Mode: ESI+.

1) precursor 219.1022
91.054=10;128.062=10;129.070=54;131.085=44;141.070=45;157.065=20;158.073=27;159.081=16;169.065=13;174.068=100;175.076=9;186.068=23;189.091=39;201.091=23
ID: Ion formula C13H15O3+; adduct and structure open.
Peak assignments: m/z 91.054 C7H7+; m/z 128.062 C10H8+•; m/z 129.070 C10H9+ (C3H6O3 lost); m/z 131.085 C10H11+ (C3H4O3 lost); m/z 141.070 C11H9+ (C2H6O3 lost); m/z 157.065 C11H9O+ (C2H6O2 lost); m/z 158.073 C11H10O+•; m/z 159.081 C11H11O+ (C2H4O2 lost); m/z 169.065 C12H9O+ (CH6O2 lost); m/z 174.068 C11H10O2+•; m/z 175.076 C11H11O2+ (C2H4O lost); m/z 186.068 C12H10O2+•; m/z 189.091 C12H13O2+ (CH2O lost); m/z 201.091 C13H13O2+ (H2O lost)

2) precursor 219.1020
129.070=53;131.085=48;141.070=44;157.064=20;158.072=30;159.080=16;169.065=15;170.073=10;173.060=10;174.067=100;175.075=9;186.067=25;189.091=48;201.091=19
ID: Ion formula C13H15O3+; adduct and structure open.
Peak assignments: m/z 129.070 C10H9+ (C3H6O3 lost); m/z 131.085 C10H11+ (C3H4O3 lost); m/z 141.070 C11H9+ (C2H6O3 lost); m/z 157.064 C11H9O+ (C2H6O2 lost); m/z 158.072 C11H10O+•; m/z 159.080 C11H11O+ (C2H4O2 lost); m/z 169.065 C12H9O+ (CH6O2 lost); m/z 173.060 C11H9O2+ (C2H6O lost); m/z 174.067 C11H10O2+•; m/z 175.075 C11H11O2+ (C2H4O lost); m/z 186.067 C12H10O2+•; m/z 189.091 C12H13O2+ (CH2O lost); m/z 201.091 C13H13O2+ (H2O lost)

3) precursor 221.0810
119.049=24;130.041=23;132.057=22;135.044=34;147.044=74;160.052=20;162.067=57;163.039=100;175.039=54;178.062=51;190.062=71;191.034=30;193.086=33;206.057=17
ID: Ion formula C12H13O4+; adduct and structure open. Likely class: Cinnamic acids and derivatives. May be an in-source fragment.
Peak assignments: m/z 119.049 C8H7O+; m/z 130.041 C9H6O+•; m/z 132.057 C9H8O+•; m/z 135.044 C8H7O2+ (C4H6O2 lost); m/z 147.044 C9H7O2+ (C3H6O2 lost); m/z 160.052 C10H8O2+•; m/z 162.067 C10H10O2+•; m/z 163.039 C9H7O3+ (C3H6O lost); m/z 175.039 C10H7O3+ (C2H6O lost); m/z 178.062 C10H10O3+•; m/z 190.062 C11H10O3+•; m/z 191.034 C10H7O4+ (C2H6 lost); m/z 193.086 C11H13O3+ (CO lost); m/z 206.057 C11H10O4+•

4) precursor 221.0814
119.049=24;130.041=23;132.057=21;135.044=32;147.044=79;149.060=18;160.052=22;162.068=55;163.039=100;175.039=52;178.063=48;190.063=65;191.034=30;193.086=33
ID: Ion formula C12H13O4+; adduct and structure open. Likely class: Cinnamic acids and derivatives. May be an in-source fragment.
Peak assignments: m/z 119.049 C8H7O+; m/z 130.041 C9H6O+•; m/z 132.057 C9H8O+•; m/z 135.044 C8H7O2+ (C4H6O2 lost); m/z 147.044 C9H7O2+ (C3H6O2 lost); m/z 149.060 C9H9O2+ (C3H4O2 lost); m/z 160.052 C10H8O2+•; m/z 162.068 C10H10O2+•; m/z 163.039 C9H7O3+ (C3H6O lost); m/z 175.039 C10H7O3+ (C2H6O lost); m/z 178.063 C10H10O3+•; m/z 190.063 C11H10O3+•; m/z 191.034 C10H7O4+ (C2H6 lost); m/z 193.086 C11H13O3+ (CO lost)

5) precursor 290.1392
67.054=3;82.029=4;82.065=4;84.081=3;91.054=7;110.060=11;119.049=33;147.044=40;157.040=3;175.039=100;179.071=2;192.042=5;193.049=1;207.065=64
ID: Likely formula C16H19NO4 ([M+H]+, ion C16H20NO4+). Likely class: Cinnamic acids and derivatives.
Peak assignments: m/z 82.029 C4H4NO+; m/z 91.054 C7H7+; m/z 110.060 C6H8NO+; m/z 119.049 C8H7O+; m/z 147.044 C9H7O2+; m/z 175.039 C10H7O3+; m/z 207.065 C11H11O4+ (C5H9N lost)
Structure candidates for C16H19NO4 [M+H]+, most likely first: COc1cc(C=CC(=O)N2C=CCCC2)cc(OC)c1O (in silico): 0.16; other: 0.84

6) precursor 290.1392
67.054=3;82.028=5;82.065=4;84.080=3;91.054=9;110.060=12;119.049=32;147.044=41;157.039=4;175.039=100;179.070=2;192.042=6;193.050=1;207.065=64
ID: Likely formula C16H19NO4 ([M+H]+, ion C16H20NO4+). Likely class: Cinnamic acids and derivatives.
Peak assignments: m/z 82.028 C4H4NO+; m/z 82.065 C5H8N+; m/z 91.054 C7H7+; m/z 110.060 C6H8NO+; m/z 119.049 C8H7O+; m/z 147.044 C9H7O2+; m/z 175.039 C10H7O3+; m/z 207.065 C11H11O4+ (C5H9N lost)
Structure candidates for C16H19NO4 [M+H]+, most likely first: COc1cc(C=CC(=O)N2C=CCCC2)cc(OC)c1O (in silico): 0.16; other: 0.84

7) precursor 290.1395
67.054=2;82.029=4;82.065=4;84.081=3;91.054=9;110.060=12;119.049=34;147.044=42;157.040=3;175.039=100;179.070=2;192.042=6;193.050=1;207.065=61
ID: Likely formula C16H19NO4 ([M+H]+, ion C16H20NO4+). Likely class: Cinnamic acids and derivatives.
Peak assignments: m/z 82.029 C4H4NO+; m/z 82.065 C5H8N+; m/z 91.054 C7H7+; m/z 110.060 C6H8NO+; m/z 119.049 C8H7O+; m/z 147.044 C9H7O2+; m/z 175.039 C10H7O3+; m/z 207.065 C11H11O4+ (C5H9N lost)
Structure candidates for C16H19NO4 [M+H]+, most likely first: COc1cc(C=CC(=O)N2C=CCCC2)cc(OC)c1O (in silico): 0.16; other: 0.84

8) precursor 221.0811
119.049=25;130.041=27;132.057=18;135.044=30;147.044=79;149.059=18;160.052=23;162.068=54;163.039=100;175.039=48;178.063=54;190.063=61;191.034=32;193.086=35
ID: Ion formula C12H13O4+; adduct and structure open. Likely class: Cinnamic acids and derivatives.
Peak assignments: m/z 119.049 C8H7O+; m/z 130.041 C9H6O+•; m/z 132.057 C9H8O+•; m/z 135.044 C8H7O2+ (C4H6O2 lost); m/z 147.044 C9H7O2+ (C3H6O2 lost); m/z 149.059 C9H9O2+ (C3H4O2 lost); m/z 160.052 C10H8O2+•; m/z 162.068 C10H10O2+•; m/z 163.039 C9H7O3+ (C3H6O lost); m/z 175.039 C10H7O3+ (C2H6O lost); m/z 178.063 C10H10O3+•; m/z 190.063 C11H10O3+•; m/z 191.034 C10H7O4+ (C2H6 lost); m/z 193.086 C11H13O3+ (CO lost)

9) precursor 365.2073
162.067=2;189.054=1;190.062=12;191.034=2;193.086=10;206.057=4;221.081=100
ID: Likely formula C19H28N2O5 ([M+H]+, ion C19H29N2O5+). Likely class: Cinnamic acids and derivatives.
Peak assignments: m/z 190.062 C11H10O3+•; m/z 193.086 C11H13O3+; m/z 221.081 C12H13O4+
Structure candidates for C19H28N2O5 [M+H]+, most likely first: COc1cc(C=CC(=O)NCCCN2CCOCC2)cc(OC)c1OC (in silico): 0.20; other: 0.80

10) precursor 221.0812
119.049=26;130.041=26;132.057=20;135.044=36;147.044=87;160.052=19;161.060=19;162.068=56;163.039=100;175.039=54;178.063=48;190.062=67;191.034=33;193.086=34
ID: Ion formula C12H13O4+; adduct and structure open. Likely class: Cinnamic acids and derivatives.
Peak assignments: m/z 119.049 C8H7O+; m/z 130.041 C9H6O+•; m/z 132.057 C9H8O+•; m/z 135.044 C8H7O2+ (C4H6O2 lost); m/z 147.044 C9H7O2+ (C3H6O2 lost); m/z 160.052 C10H8O2+•; m/z 161.060 C10H9O2+ (C2H4O2 lost); m/z 162.068 C10H10O2+•; m/z 163.039 C9H7O3+ (C3H6O lost); m/z 175.039 C10H7O3+ (C2H6O lost); m/z 178.063 C10H10O3+•; m/z 190.062 C11H10O3+•; m/z 191.034 C10H7O4+ (C2H6 lost); m/z 193.086 C11H13O3+ (CO lost)

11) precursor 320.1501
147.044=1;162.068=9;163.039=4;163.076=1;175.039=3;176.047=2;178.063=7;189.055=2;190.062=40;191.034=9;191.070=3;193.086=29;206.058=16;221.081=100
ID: Level 2: Dihydropiplartine | C17H21NO5 | [M+H]+ | COc1cc(C=CC(=O)N2CCCCC2=O)cc(OC)c1OC. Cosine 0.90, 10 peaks.
Peak assignments: m/z 147.044 C9H7O2+ coumaroyl acylium; m/z 163.039 C9H7O3+ caffeoyl acylium; m/z 175.039 C10H7O3+; m/z 190.062 C11H10O3+•; m/z 193.086 C11H13O3+ (piece *C=Cc1cc(OC)c(OC)c(OC)c1); m/z 206.058 C11H10O4+•; m/z 221.081 C12H13O4+ (piece *C(=O)C=Cc1cc(OC)c(OC)c(OC)c1)

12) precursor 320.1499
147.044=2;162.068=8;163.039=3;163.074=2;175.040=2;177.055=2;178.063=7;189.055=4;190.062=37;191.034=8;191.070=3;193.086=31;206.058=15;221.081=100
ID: [M+H]+ of Dihydropiplartine (C17H21NO5); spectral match. c1(OC)cc(C=CC(=O)N2CCCCC2=O)cc(OC)c1OC. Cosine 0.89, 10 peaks.
Peak assignments: m/z 147.044 C9H7O2+ coumaroyl acylium; m/z 163.039 C9H7O3+ caffeoyl acylium; m/z 177.055 C10H9O3+ feruloyl acylium; m/z 189.055 C11H9O3+; m/z 190.062 C11H10O3+•; m/z 193.086 C11H13O3+ (piece *C=Cc1cc(OC)c(OC)c(OC)c1); m/z 206.058 C11H10O4+•; m/z 221.081 C12H13O4+ (piece *C(=O)C=Cc1cc(OC)c(OC)c(OC)c1)

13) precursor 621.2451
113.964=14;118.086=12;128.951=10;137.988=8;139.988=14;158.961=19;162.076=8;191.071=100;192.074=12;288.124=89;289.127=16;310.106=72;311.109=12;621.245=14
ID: Unknown.

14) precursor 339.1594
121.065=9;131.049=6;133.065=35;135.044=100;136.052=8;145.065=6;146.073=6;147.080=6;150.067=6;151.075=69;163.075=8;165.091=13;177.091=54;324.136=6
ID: Ion formula C21H23O4+; adduct and structure open.
Peak assignments: m/z 121.065 C8H9O+; m/z 131.049 C9H7O+; m/z 133.065 C9H9O+; m/z 135.044 C8H7O2+; m/z 145.065 C10H9O+; m/z 147.080 C10H11O+; m/z 151.075 C9H11O2+; m/z 163.075 C10H11O2+; m/z 165.091 C10H13O2+; m/z 177.091 C11H13O2+

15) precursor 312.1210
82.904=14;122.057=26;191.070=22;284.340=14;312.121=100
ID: Ion formula C16H19NNaO4+; adduct and structure open.
Peak assignments: m/z 122.057 C5H9NNaO+; m/z 191.070 C11H11O3+; m/z 312.121 C16H19NNaO4+ precursor

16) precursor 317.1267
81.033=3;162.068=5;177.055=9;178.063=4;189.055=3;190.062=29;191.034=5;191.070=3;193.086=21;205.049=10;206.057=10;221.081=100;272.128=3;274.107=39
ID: No confident match or formula.

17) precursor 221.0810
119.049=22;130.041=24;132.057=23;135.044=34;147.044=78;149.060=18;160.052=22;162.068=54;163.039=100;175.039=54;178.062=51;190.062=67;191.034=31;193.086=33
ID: Ion formula C12H13O4+; adduct and structure open. Likely class: Cinnamic acids and derivatives. May be an in-source fragment.
Peak assignments: m/z 119.049 C8H7O+; m/z 130.041 C9H6O+•; m/z 132.057 C9H8O+•; m/z 135.044 C8H7O2+ (C4H6O2 lost); m/z 147.044 C9H7O2+ (C3H6O2 lost); m/z 149.060 C9H9O2+ (C3H4O2 lost); m/z 160.052 C10H8O2+•; m/z 162.068 C10H10O2+•; m/z 163.039 C9H7O3+ (C3H6O lost); m/z 175.039 C10H7O3+ (C2H6O lost); m/z 178.062 C10H10O3+•; m/z 190.062 C11H10O3+•; m/z 191.034 C10H7O4+ (C2H6 lost); m/z 193.086 C11H13O3+ (CO lost)

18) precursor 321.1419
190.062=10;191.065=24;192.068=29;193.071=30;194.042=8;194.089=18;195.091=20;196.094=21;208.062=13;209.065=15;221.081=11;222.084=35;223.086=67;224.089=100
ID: No confident match or formula.

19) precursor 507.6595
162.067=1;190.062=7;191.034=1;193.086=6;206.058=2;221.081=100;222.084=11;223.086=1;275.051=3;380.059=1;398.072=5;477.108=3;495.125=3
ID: Not annotated.

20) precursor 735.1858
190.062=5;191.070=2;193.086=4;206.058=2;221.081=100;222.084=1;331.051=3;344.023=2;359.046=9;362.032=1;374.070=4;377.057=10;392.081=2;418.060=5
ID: No annotation.

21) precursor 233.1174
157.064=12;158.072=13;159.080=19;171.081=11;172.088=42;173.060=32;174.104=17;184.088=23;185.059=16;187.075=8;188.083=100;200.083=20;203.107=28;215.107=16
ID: Ion formula C14H17O3+; adduct and structure open.
Peak assignments: m/z 157.064 C11H9O+ (C3H8O2 lost); m/z 158.072 C11H10O+•; m/z 159.080 C11H11O+ (C3H6O2 lost); m/z 171.081 C12H11O+ (C2H6O2 lost); m/z 172.088 C12H12O+•; m/z 173.060 C11H9O2+ (C3H8O lost); m/z 174.104 C12H14O+•; m/z 184.088 C13H12O+•; m/z 185.059 C12H9O2+ (C2H8O lost); m/z 187.075 C12H11O2+ (C2H6O lost); m/z 188.083 C12H12O2+•; m/z 200.083 C13H12O2+•; m/z 203.107 C13H15O2+ (CH2O lost); m/z 215.107 C14H15O2+ (H2O lost)

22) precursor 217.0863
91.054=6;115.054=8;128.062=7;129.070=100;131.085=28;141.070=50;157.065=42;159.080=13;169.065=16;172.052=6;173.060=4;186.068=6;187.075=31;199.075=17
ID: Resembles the [M+H-H2O]+ spectrum of 1-[3-hydroxy-2-(2-hydroxypropan-2-yl)-2,3-dihydro-1-benzofuran-5-yl]ethanone (CC(=O)c1ccc2c(c1)C(O)C(C(C)(C)O)O2, m/z 219.1016); the precursor differs by -H2. Ion formula C13H13O3+. The scaffold is a hypothesis.
Peak assignments: m/z 91.054 C7H7+; m/z 115.054 C9H7+; m/z 129.070 C10H9+ (C3H4O3 lost); m/z 131.085 C10H11+ (C3H2O3 lost); m/z 141.070 C11H9+ (C2H4O3 lost); m/z 157.065 C11H9O+ (C2H4O2 lost); m/z 159.080 C11H11O+ (C2H2O2 lost); m/z 169.065 C12H9O+ (CH4O2 lost); m/z 173.060 C11H9O2+ (C2H4O lost); m/z 187.075 C12H11O2+ (CH2O lost); m/z 199.075 C13H11O2+ (H2O lost)

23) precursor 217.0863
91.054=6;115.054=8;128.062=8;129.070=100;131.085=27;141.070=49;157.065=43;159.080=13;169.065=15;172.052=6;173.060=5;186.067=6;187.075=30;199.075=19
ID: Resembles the [M+H-H2O]+ spectrum of 1-[3-hydroxy-2-(2-hydroxypropan-2-yl)-2,3-dihydro-1-benzofuran-5-yl]ethanone (CC(=O)c1ccc2c(c1)C(O)C(C(C)(C)O)O2, m/z 219.1016); the precursor differs by -H2. Ion formula C13H13O3+. The formula is firmer than the structure.
Peak assignments: m/z 91.054 C7H7+; m/z 115.054 C9H7+; m/z 129.070 C10H9+ (C3H4O3 lost); m/z 131.085 C10H11+ (C3H2O3 lost); m/z 141.070 C11H9+ (C2H4O3 lost); m/z 157.065 C11H9O+ (C2H4O2 lost); m/z 159.080 C11H11O+ (C2H2O2 lost); m/z 169.065 C12H9O+ (CH4O2 lost); m/z 173.060 C11H9O2+ (C2H4O lost); m/z 187.075 C12H11O2+ (CH2O lost); m/z 199.075 C13H11O2+ (H2O lost)

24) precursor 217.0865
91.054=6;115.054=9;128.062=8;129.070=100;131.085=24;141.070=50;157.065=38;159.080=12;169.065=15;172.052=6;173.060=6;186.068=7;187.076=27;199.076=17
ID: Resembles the [M+H-H2O]+ spectrum of 1-[3-hydroxy-2-(2-hydroxypropan-2-yl)-2,3-dihydro-1-benzofuran-5-yl]ethanone (CC(=O)c1ccc2c(c1)C(O)C(C(C)(C)O)O2, m/z 219.1016); the precursor differs by -H2. That gives C13H13O3+. Treat the relationship as a lead only.
Peak assignments: m/z 91.054 C7H7+; m/z 115.054 C9H7+; m/z 129.070 C10H9+ (C3H4O3 lost); m/z 131.085 C10H11+ (C3H2O3 lost); m/z 141.070 C11H9+ (C2H4O3 lost); m/z 157.065 C11H9O+ (C2H4O2 lost); m/z 159.080 C11H11O+ (C2H2O2 lost); m/z 169.065 C12H9O+ (CH4O2 lost); m/z 173.060 C11H9O2+ (C2H4O lost); m/z 187.076 C12H11O2+ (CH2O lost); m/z 199.076 C13H11O2+ (H2O lost)

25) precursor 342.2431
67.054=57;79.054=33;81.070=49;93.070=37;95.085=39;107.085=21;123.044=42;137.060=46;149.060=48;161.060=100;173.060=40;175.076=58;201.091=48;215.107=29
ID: Ion formula C22H32NO2+; adduct and structure open.
Peak assignments: m/z 67.054 C5H7+; m/z 79.054 C6H7+; m/z 81.070 C6H9+; m/z 93.070 C7H9+; m/z 95.085 C7H11+; m/z 107.085 C8H11+; m/z 123.044 C7H7O2+; m/z 137.060 C8H9O2+; m/z 149.060 C9H9O2+; m/z 161.060 C10H9O2+; m/z 173.060 C11H9O2+; m/z 175.076 C11H11O2+; m/z 201.091 C13H13O2+; m/z 215.107 C14H15O2+

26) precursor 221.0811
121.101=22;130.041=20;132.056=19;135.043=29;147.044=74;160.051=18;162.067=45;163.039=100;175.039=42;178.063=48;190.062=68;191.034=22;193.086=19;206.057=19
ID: Ion formula C12H13O4+; adduct and structure open. Likely class: Cinnamic acids and derivatives.
Peak assignments: m/z 121.101 C9H13+ (C3O4 lost); m/z 130.041 C9H6O+•; m/z 132.056 C9H8O+•; m/z 135.043 C8H7O2+ (C4H6O2 lost); m/z 147.044 C9H7O2+ (C3H6O2 lost); m/z 160.051 C10H8O2+•; m/z 162.067 C10H10O2+•; m/z 163.039 C9H7O3+ (C3H6O lost); m/z 175.039 C10H7O3+ (C2H6O lost); m/z 178.063 C10H10O3+•; m/z 190.062 C11H10O3+•; m/z 191.034 C10H7O4+ (C2H6 lost); m/z 193.086 C11H13O3+ (CO lost); m/z 206.057 C11H10O4+•

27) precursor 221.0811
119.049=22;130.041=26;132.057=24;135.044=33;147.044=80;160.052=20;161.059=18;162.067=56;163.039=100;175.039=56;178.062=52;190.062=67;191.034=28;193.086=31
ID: Ion formula C12H13O4+; adduct and structure open. Likely class: Cinnamic acids and derivatives.
Peak assignments: m/z 119.049 C8H7O+; m/z 130.041 C9H6O+•; m/z 132.057 C9H8O+•; m/z 135.044 C8H7O2+ (C4H6O2 lost); m/z 147.044 C9H7O2+ (C3H6O2 lost); m/z 160.052 C10H8O2+•; m/z 161.059 C10H9O2+ (C2H4O2 lost); m/z 162.067 C10H10O2+•; m/z 163.039 C9H7O3+ (C3H6O lost); m/z 175.039 C10H7O3+ (C2H6O lost); m/z 178.062 C10H10O3+•; m/z 190.062 C11H10O3+•; m/z 191.034 C10H7O4+ (C2H6 lost); m/z 193.086 C11H13O3+ (CO lost)

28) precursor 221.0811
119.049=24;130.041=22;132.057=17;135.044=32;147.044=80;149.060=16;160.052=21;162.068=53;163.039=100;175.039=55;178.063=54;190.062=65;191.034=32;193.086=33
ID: Ion formula C12H13O4+; adduct and structure open. Likely class: Cinnamic acids and derivatives.
Peak assignments: m/z 119.049 C8H7O+; m/z 130.041 C9H6O+•; m/z 132.057 C9H8O+•; m/z 135.044 C8H7O2+ (C4H6O2 lost); m/z 147.044 C9H7O2+ (C3H6O2 lost); m/z 149.060 C9H9O2+ (C3H4O2 lost); m/z 160.052 C10H8O2+•; m/z 162.068 C10H10O2+•; m/z 163.039 C9H7O3+ (C3H6O lost); m/z 175.039 C10H7O3+ (C2H6O lost); m/z 178.063 C10H10O3+•; m/z 190.062 C11H10O3+•; m/z 191.034 C10H7O4+ (C2H6 lost); m/z 193.086 C11H13O3+ (CO lost)

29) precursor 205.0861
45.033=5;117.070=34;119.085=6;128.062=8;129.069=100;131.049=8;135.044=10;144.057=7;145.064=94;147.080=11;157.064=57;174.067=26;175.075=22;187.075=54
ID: Level 3: related to the [M+H-H2O]+ ion of 1-[3-hydroxy-2-(2-hydroxypropan-2-yl)-2,3-dihydro-1-benzofuran-5-yl]ethanone, CC(=O)c1ccc2c(c1)C(O)C(C(C)(C)O)O2, with -CH2 (-14.0157 Da). Ion formula C12H13O3+. The link is tentative.
Peak assignments: m/z 117.070 C9H9+ (C3H4O3 lost); m/z 119.085 C9H11+ (C3H2O3 lost); m/z 129.069 C10H9+ (C2H4O3 lost); m/z 135.044 C8H7O2+ (C4H6O lost); m/z 145.064 C10H9O+ (C2H4O2 lost); m/z 157.064 C11H9O+ (CH4O2 lost); m/z 174.067 C11H10O2+•; m/z 175.075 C11H11O2+ (CH2O lost); m/z 187.075 C12H11O2+ (H2O lost)

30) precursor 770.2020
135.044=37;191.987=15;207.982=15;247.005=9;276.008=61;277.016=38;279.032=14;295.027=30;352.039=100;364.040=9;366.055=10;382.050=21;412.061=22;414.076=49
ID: No confident match or formula.

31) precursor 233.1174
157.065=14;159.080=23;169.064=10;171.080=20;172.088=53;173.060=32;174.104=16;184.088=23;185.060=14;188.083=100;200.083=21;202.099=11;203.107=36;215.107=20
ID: Ion formula C14H17O3+; adduct and structure open.
Peak assignments: m/z 157.065 C11H9O+ (C3H8O2 lost); m/z 159.080 C11H11O+ (C3H6O2 lost); m/z 169.064 C12H9O+ (C2H8O2 lost); m/z 171.080 C12H11O+ (C2H6O2 lost); m/z 172.088 C12H12O+•; m/z 173.060 C11H9O2+ (C3H8O lost); m/z 174.104 C12H14O+•; m/z 184.088 C13H12O+•; m/z 185.060 C12H9O2+ (C2H8O lost); m/z 188.083 C12H12O2+•; m/z 200.083 C13H12O2+•; m/z 202.099 C13H14O2+•; m/z 203.107 C13H15O2+ (CH2O lost); m/z 215.107 C14H15O2+ (H2O lost)

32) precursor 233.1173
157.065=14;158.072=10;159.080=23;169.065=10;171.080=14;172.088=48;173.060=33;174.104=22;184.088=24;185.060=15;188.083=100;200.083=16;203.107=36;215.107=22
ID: Ion formula C14H17O3+; adduct and structure open.
Peak assignments: m/z 157.065 C11H9O+ (C3H8O2 lost); m/z 159.080 C11H11O+ (C3H6O2 lost); m/z 169.065 C12H9O+ (C2H8O2 lost); m/z 171.080 C12H11O+ (C2H6O2 lost); m/z 172.088 C12H12O+•; m/z 173.060 C11H9O2+ (C3H8O lost); m/z 174.104 C12H14O+•; m/z 184.088 C13H12O+•; m/z 185.060 C12H9O2+ (C2H8O lost); m/z 188.083 C12H12O2+•; m/z 200.083 C13H12O2+•; m/z 203.107 C13H15O2+ (CH2O lost); m/z 215.107 C14H15O2+ (H2O lost)

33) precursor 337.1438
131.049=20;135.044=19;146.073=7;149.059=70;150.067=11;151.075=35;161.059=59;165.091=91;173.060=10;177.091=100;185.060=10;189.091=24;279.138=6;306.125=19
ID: Ion formula C21H21O4+; adduct and structure open.
Peak assignments: m/z 131.049 C9H7O+; m/z 135.044 C8H7O2+; m/z 149.059 C9H9O2+; m/z 150.067 C9H10O2+•; m/z 151.075 C9H11O2+; m/z 161.059 C10H9O2+; m/z 165.091 C10H13O2+; m/z 173.060 C11H9O2+; m/z 177.091 C11H13O2+; m/z 185.060 C12H9O2+; m/z 189.091 C12H13O2+; m/z 279.138 C19H19O2+ (C2H2O2 lost); m/z 306.125 C20H18O3+•
